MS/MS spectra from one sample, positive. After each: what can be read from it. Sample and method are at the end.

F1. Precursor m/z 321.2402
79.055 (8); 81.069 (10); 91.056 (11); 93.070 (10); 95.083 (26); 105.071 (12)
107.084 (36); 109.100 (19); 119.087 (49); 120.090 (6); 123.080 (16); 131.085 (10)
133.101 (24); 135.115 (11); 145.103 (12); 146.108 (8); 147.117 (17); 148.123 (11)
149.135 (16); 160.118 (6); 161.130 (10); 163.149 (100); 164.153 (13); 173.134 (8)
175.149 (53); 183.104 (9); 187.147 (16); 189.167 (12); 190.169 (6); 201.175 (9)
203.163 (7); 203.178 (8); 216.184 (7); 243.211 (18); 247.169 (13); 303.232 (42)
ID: The ion is C20H33O3+. (p = 1.00). Retention time: 262 s.
Structure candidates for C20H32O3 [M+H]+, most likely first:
  0.14 Grindelic acid, CC1=CCC2C(C)(C)CCCC2(C)C12CCC(C)(CC(=O)O)O2
  0.86 other

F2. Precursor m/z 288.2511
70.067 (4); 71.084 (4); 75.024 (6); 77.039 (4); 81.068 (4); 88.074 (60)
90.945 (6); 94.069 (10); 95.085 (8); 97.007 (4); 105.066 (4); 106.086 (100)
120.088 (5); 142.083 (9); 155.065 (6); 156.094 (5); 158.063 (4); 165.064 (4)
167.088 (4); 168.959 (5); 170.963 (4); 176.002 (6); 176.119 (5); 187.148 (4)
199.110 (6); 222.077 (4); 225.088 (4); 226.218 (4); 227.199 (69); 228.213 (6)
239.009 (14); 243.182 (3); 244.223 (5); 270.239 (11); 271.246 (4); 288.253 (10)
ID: [M+H]+ of C16H33NO3: Lauryl diethanolamide, CCCCCCCCCCCC(=O)N(CCO)CCO, or an isomer much like it. Likely class: Fatty Acyls. (p = 0.92). Retention time: 213 s.
Structure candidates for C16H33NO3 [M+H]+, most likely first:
  0.15 Lauryl diethanolamide, CCCCCCCCCCCC(=O)N(CCO)CCO
  0.85 other

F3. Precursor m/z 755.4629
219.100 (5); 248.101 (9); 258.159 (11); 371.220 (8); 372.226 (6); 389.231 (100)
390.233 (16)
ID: The ion is C42H68NaO10+. (p = 0.95). Retention time: 246 s.
Structure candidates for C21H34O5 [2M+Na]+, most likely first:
  0.30 Arbaprostil, CCCCCC(C)(O)C=CC1C(O)CC(=O)C1CC=CCCCC(=O)O
  0.04 Prostaglandin E2 methyl ester, CCCCCC(O)C=CC1C(O)CC(=O)C1CC=CCCCC(=O)OC
  0.66 other

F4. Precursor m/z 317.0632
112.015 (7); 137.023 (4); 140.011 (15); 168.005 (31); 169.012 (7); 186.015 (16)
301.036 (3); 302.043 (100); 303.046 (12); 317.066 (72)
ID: The ion is C16H13O7+. Likely class: Flavonoids. (p = 1.00). Retention time: 164 s.

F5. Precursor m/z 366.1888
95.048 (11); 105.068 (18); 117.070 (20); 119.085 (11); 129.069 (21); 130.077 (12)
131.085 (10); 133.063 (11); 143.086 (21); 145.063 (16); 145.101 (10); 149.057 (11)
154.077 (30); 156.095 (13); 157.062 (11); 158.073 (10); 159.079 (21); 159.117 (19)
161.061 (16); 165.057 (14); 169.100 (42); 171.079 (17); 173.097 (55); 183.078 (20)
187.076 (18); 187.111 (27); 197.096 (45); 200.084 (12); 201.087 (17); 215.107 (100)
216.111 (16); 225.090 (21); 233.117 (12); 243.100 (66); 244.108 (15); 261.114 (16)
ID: Likely formula C19H24O6 ([M+NH4]+, ion C19H28NO6+). (p = 0.94). Retention time: 179 s.

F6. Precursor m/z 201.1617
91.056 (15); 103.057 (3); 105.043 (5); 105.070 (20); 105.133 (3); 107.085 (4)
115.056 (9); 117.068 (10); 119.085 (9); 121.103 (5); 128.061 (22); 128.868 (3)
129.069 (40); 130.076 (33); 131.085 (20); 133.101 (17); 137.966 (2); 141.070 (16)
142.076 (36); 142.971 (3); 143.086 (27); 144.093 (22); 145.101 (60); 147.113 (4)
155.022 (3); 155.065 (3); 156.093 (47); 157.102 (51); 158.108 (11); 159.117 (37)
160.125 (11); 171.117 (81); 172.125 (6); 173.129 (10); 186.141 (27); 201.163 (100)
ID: The ion is C15H21+. (p = 1.00). Retention time: 254 s.

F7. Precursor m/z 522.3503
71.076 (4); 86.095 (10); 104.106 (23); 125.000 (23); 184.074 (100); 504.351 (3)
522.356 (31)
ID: The ion is C26H53NO7P+. Likely class: Glycerophospholipids. (p = 1.00). Retention time: 238 s.

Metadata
Acquired on: Maxis II HD Bruker q-TOF
Sample: run type: standard
Project: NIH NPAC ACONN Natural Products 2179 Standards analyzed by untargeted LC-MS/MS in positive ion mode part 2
